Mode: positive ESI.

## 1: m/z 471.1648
• 149.023 11 C8H5O3+
• 193.049 34 C10H9O4+
• 199.076 5 C13H11O2+
• 217.086 14 C13H13O3+
• 237.076 2 C12H13O5+
• 261.112 7 C15H17O4+
• 383.112 2 C21H19O7+ loss of C4H8O2
• 385.092 13 C20H17O8+ loss of C5H10O
• 401.123 5 C21H21O8+ loss of C4H6O
• 403.102 50 C20H19O9+ loss of C5H8
• 427.139 23 C23H23O8+ loss of C2H4O
• 471.165 100 precursor
Best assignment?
Tentative composition C25H27O9+. Retention 601 s.

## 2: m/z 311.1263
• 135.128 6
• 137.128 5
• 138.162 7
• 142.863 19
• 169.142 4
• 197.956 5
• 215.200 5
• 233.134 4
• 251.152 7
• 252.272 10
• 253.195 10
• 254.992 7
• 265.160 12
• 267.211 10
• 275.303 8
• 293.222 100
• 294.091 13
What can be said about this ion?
No confident match or formula. Retention 609 s.

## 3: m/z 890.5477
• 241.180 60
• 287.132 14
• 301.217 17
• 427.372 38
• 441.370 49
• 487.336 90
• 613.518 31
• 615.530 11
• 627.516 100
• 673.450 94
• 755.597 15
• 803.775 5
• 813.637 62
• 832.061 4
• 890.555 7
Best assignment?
Not annotated. Retention 1524 s.

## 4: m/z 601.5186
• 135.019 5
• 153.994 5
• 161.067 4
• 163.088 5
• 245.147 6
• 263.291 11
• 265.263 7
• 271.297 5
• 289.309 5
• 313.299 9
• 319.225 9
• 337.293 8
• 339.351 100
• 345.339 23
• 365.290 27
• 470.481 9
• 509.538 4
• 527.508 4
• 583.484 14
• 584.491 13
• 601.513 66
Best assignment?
No annotation. Retention 2851 s.

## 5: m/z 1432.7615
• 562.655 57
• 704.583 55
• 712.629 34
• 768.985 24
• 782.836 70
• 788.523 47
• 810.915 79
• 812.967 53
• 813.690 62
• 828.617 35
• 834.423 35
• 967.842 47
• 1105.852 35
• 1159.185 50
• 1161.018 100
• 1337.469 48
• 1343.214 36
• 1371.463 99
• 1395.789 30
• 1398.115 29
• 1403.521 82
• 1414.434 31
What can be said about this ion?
Unassigned. Retention 3760 s.

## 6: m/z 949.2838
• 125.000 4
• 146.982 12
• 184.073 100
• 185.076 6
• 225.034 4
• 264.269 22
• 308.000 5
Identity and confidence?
Unknown. Retention 4010 s.

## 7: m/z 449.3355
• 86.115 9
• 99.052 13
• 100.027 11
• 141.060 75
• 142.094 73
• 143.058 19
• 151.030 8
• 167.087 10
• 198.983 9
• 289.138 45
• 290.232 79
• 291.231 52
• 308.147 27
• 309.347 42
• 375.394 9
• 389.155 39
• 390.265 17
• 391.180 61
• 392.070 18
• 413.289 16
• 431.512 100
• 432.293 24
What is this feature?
No annotation. Retention 4874 s.

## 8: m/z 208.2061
• 166.159 1 C11H20N+ loss of C3H6
• 206.190 1
• 208.206 100 precursor
Which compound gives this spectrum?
The ion is C14H26N+. Retention 4921 s.

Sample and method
Species: Homo sapiens
Instrument: LTQ Orbitrap Velos
Material: primary lung fibroblasts
Time: 36 h
Treatment: mock infection (no virus)
Method: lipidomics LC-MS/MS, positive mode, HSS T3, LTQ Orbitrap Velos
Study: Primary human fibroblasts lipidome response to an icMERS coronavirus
